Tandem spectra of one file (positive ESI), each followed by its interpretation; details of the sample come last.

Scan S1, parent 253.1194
146.0846: 5, 147.0923: 67 = C9H11N2+, 148.0973: 10, 161.1084: 90 = C10H13N2+ (C2H4O4 lost)
162.1135: 14, 165.1024: 10 = C9H13N2O+ (C3H4O3 lost), 175.0875: 13 = C10H11N2O+ (C2H6O3 lost), 189.1035: 15
193.0993: 10, 207.1140: 64, 208.1171: 7, 217.0980: 16 = C12H13N2O2+ (2 H2O lost)
235.1087: 100 = C12H15N2O3+ (H2O lost), 236.1116: 12
Result: Ion C12H17N2O4+, likely [M+H]+ of C12H16N2O4; structure open. Class: Diazines. Estimated probability 1.00. Eluted at 186 s.
Possible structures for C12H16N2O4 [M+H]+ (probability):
3-ethyl-2,5-pyrazinedipropanoic acid, CCc1nc(CCC(=O)O)cnc1CCC(=O)O: 43%
Cc1nc(CCC(=O)O)c(C)nc1CCC(=O)O: 11%
O=C(O)CCCc1cnc(CCCC(=O)O)cn1 (in silico): 3%
something else: 43%

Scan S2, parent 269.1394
97.0645: 19 = C6H9O+, 105.0696: 45 = C8H9+, 107.0491: 19 = C7H7O+, 107.0861: 20 = C8H11+
119.0860: 18 = C9H11+, 121.0651: 31 = C8H9O+, 131.0028: 17, 135.1184: 18
145.1013: 81 = C11H13+, 149.0123: 24, 159.1165: 40 = C12H15+, 163.1123: 100 = C11H15O+
173.0974: 43, 187.1129: 39 = C13H15O+ (CH6O4 lost)
Result: Ion C14H21O5+, likely [M+H]+ of C14H20O5; structure open. Estimated probability 0.96. Eluted at 235 s.

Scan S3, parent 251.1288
93.0687: 10, 95.0864: 16 = C7H11+, 105.0692: 21 = C8H9+, 107.0857: 18 = C8H11+
109.0648: 33 = C7H9O+, 119.0841: 17, 121.1008: 24 = C9H13+, 123.0799: 22 = C8H11O+
123.1164: 30 = C9H15+, 133.0992: 12, 145.1033: 16, 147.1174: 100 = C11H15+
165.1284: 53 = C11H17O+ (C3H2O3 lost), 175.1107: 12
Result: Ion formula C14H19O4+; adduct and structure open. This ion alone may not settle the call. Estimated probability 0.97. Eluted at 239 s.

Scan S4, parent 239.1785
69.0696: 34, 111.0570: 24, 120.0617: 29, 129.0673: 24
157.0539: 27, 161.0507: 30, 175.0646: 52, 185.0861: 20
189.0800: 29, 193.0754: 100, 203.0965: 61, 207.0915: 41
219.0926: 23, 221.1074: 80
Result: No annotation. Eluted at 220 s.

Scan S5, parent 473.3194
249.0684: 19 = C13H14O3P+, 250.0706: 3, 305.1301: 60 = C17H22O3P+, 306.1345: 11
361.1937: 100 = C21H30O3P+, 362.1960: 31, 363.1990: 3, 417.2546: 17 = C25H38O3P+ (C4H8 lost)
418.2597: 9, 473.3192: 4 = C29H46O3P+ (precursor)
Result: Ion C29H46O3P+, likely [M+H]+ of C29H45O3P; structure open. Class: Benzene and substituted derivatives. Estimated probability 0.94. Eluted at 559 s.
Possible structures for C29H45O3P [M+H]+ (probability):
CC(C)(C)c1ccc(OP(C)(=O)Oc2ccc(C(C)(C)C)cc2C(C)(C)C)c(C(C)(C)C)c1: 25%
bis(2,4-ditert-butylphenyl) methyl phosphite, COP(Oc1ccc(C(C)(C)C)cc1C(C)(C)C)Oc1ccc(C(C)(C)C)cc1C(C)(C)C: 14%
Cc1cc(C(C)(C)C)c(OP(O)Oc2ccc(C(C)(C)C)cc2C(C)(C)C)c(C(C)(C)C)c1: 11%
something else: 50%

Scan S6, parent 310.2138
81.0694: 3, 83.0609: 4, 93.0469: 2, 95.0596: 7
110.0716: 100 = C5H8N3+, 111.0731: 8, 131.0011: 10, 149.0125: 15
156.0776: 54 = C6H10N3O2+, 157.0796: 3, 167.0226: 8, 175.0294: 3
221.0378: 2, 239.0448: 3
Result: Level 2: C10:0 N-Acyl Histidine | C16H27N3O3 | [M+H]+ | CCCCCCCCCC(=O)NC(Cc1c[nH]cn1)C(=O)O The spectrum does not separate it from His-C10:0 (CCCCCCCCCC(=O)NC(Cc1ncc[nH]1)C(=O)O). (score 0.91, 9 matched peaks). Eluted at 259 s.

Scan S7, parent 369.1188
71.0129: 4 = C3H3O2+, 73.0277: 4 = C3H5O2+, 85.0286: 18 = C4H5O2+, 91.0540: 100 = C7H7+
92.0563: 6, 95.0123: 5 = C5H3O2+, 97.0291: 4 = C5H5O2+, 101.0230: 7 = C4H5O3+
113.0232: 28 = C5H5O3+, 131.0344: 8 = C5H7O4+, 141.0188: 25 = C6H5O4+, 159.0289: 5 = C6H7O5+
177.0552: 4 = C10H9O3+, 193.0867: 21 = C11H13O3+
Result: Ion formula C17H21O9+; adduct and structure open. Class: Organooxygen compounds. Estimated probability 0.98. Eluted at 176 s.

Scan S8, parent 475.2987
147.1182: 5, 251.0475: 80 = C12H12O4P+, 252.0484: 8, 307.1104: 100 = C16H20O4P+
308.1138: 15, 363.1746: 82, 364.1766: 14, 419.2363: 8 = C24H36O4P+ (C4H8 lost)
Result: Ion C28H44O4P+, likely [M+H]+ of C28H43O4P; structure open. Class: Organic phosphoric acids and derivatives. Estimated probability 0.90. Eluted at 482 s.
Possible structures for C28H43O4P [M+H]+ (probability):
bis(2,4-ditert-butylphenyl) hydrogen phosphate, CC(C)(C)c1ccc(OP(=O)(O)Oc2ccc(C(C)(C)C)cc2C(C)(C)C)c(C(C)(C)C)c1: 30%
bis(2,6-ditert-butylphenyl) hydrogen phosphate, CC(C)(C)c1cccc(C(C)(C)C)c1OP(=O)(O)Oc1c(C(C)(C)C)cccc1C(C)(C)C: 7%
CC(C)(C)CC(C)(C)c1ccc(OP(=O)(O)Oc2ccc(C(C)(C)CC(C)(C)C)cc2)cc1: 4%
bis(3,5-ditert-butylphenyl) hydrogen phosphate, CC(C)(C)c1cc(OP(=O)(O)Oc2cc(C(C)(C)C)cc(C(C)(C)C)c2)cc(C(C)(C)C)c1: 3%
something else: 56%

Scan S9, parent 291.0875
84.0440: 6, 86.0960: 10, 119.0496: 9 = C8H7O+, 123.0443: 74 = C7H7O2+
139.0391: 100 = C7H7O3+, 140.0432: 8, 143.0499: 7 = C10H7O+, 147.0444: 31 = C9H7O2+
158.0823: 9, 161.0607: 18 = C10H9O2+, 165.0550: 7 = C9H9O3+, 179.0708: 7 = C10H11O3+
189.0555: 6 = C11H9O3+, 207.0660: 12 = C11H11O4+ (C4H4O2 lost)
Result: [M+H]+ of epicatechin (C15H14O6); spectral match. Oc1cc(O)c2c(c1)OC(c1ccc(O)c(O)c1)C(O)C2 The spectrum does not separate it from 3`,4,4`,5,7-Pentahydroxyflavan (Oc1cc(O)c2c(c1)OC(c1ccc(O)c(O)c1)CC2O). Compound class: Flavonoids. Eluted at 161 s.

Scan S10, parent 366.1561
91.0534: 4 = C7H7+, 119.0496: 19 = C8H7O+, 123.1130: 4, 147.0446: 100 = C9H7O2+
148.0467: 9, 149.0087: 4 = C4H5O6+, 171.0012: 5, 202.1085: 17 = C9H16NO4+
221.0345: 8
Result: Ion C18H24NO7+, likely [M+H]+ of C18H23NO7; structure open. Class: Cinnamic acids and derivatives. Estimated probability 0.96. Eluted at 212 s.
Possible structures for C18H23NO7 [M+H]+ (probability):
CC(C)(COC(=O)C=Cc1ccc(O)cc1)C(O)C(=O)NCCC(=O)O (in silico): 13%
something else: 87%

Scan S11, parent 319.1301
130.0655: 20 = C9H8N+, 132.0816: 24 = C9H10N+, 158.0845: 7, 159.0926: 100 = C10H11N2+
160.0957: 11, 170.0609: 25 = C11H8NO+, 184.0763: 11 = C12H10NO+, 185.0721: 46
186.0755: 7, 200.0708: 9 = C12H10NO2+, 201.1038: 11, 216.1033: 14
227.0833: 31, 245.0937: 23
Result: Ion C16H19N2O5+, likely [M+H]+ of C16H18N2O5; structure open. Class: Carboxylic acids and derivatives. Estimated probability 0.99. Eluted at 250 s.
Possible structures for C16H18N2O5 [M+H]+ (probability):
CCOC(=O)C(Cc1c[nH]c2ccccc12)NC(=O)CC(=O)O (in silico): 19%
something else: 81%

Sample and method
Sample origin: Malus domestica
MS platform: maXis
Run details: material: apple cider; strain: Granny; extract: ethanol-water (9:1); method: maXis Impact HD, C18, positive
